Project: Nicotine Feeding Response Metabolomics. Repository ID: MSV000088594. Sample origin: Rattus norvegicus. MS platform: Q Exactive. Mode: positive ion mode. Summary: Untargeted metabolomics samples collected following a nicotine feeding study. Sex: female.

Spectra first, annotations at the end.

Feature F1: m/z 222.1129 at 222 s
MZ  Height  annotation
58.0657  473  C3H8N+
59.0735  37
60.0813  34  C3H10N+
91.0544  106  C7H7+
93.0700  58  C7H9+
113.9639  40
118.0418  27
119.0495  443  C8H7O+
120.0528  38
121.0649  51  C8H9O+
123.0809  26  C8H11O+ (C4H5NO2 lost)
135.0446  123  C8H7O2+ (C4H9NO lost)
141.9588  42
155.9750  58
159.9695  38
163.0392  126  C9H7O3+ (C3H9N lost)
165.0551  91  C9H9O3+ (C3H7N lost)
177.9572  30
178.1230  442  C11H16NO+ (CO2 lost)
179.1265  50
200.9731  58
222.1128  999  precursor
Feature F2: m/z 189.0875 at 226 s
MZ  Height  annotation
56.0500  175  C3H6N+
58.0657  101  C3H8N+
69.0703  21
70.0656  29
71.0495  34
83.0857  23
90.0550  22
93.0700  26
100.0395  37
102.0551  999  C4H8NO2+ (C3H5NO2 lost)
103.0585  38
111.0807  141
114.0553  46  C5H8NO2+ (C2H5NO2 lost)
125.0965  120
127.1122  27
130.0741  33
143.0819  44  C6H11N2O2+ (CH2O2 lost)
153.0912  76
160.0605  22
170.1178  140
171.1021  28
189.0874  197  precursor
Feature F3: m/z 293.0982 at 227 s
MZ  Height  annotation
60.0449  14  C2H6NO+
74.0603  27  C3H8NO+
86.0602  52  C4H8NO+
88.0394  53  C3H6NO2+
102.0551  22  C4H8NO2+
114.0552  68  C5H8NO2+
132.0659  589  C5H10NO3+
133.0691  32
160.0606  999  C6H10NO4+ (piece *CCN(CC(=O)O)CC(=O)O)
161.0638  67
247.0926  25  C9H15N2O6+ (CH2O2 lost)
293.0981  105  precursor
Feature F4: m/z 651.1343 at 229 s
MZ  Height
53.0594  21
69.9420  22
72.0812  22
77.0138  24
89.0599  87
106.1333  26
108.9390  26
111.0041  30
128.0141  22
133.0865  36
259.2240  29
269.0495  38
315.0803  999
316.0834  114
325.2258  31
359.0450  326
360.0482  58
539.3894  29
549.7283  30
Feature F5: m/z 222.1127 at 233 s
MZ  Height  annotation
58.0656  451  C3H8N+
59.0734  42
60.0812  37  C3H10N+
91.0543  113  C7H7+
93.0699  104  C7H9+
113.9639  26
118.0415  28
119.0495  541  C8H7O+
120.0527  43
121.0652  51  C8H9O+
123.0805  26  C8H11O+ (C4H5NO2 lost)
135.0445  136  C8H7O2+ (C4H9NO lost)
155.9747  35
156.9828  25
159.9692  24
163.0391  138  C9H7O3+ (C3H9N lost)
165.0550  139  C9H9O3+ (C3H7N lost)
177.9568  47
178.1230  423  C11H16NO+ (CO2 lost)
179.1263  47
200.9732  36
222.1127  999  precursor

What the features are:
F1 (222.1129): Composition C12H16NO3+; not identified further. (p = 1.00)
F2 (189.0875): Ion C7H13N2O4+, likely [M+H]+ of C7H12N2O4; structure open. Class: Carboxylic acids and derivatives.
F3 (293.0982): Neutral formula C10H16N2O8 ([M+H]+); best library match EDTA, SMILES O=C(O)CN(CCN(CC(=O)O)CC(=O)O)CC(=O)O. Class: Carboxylic acids and derivatives.
F4 (651.1343): No annotation.
F5 (222.1127): Composition C12H16NO3+; not identified further. (p = 1.00)
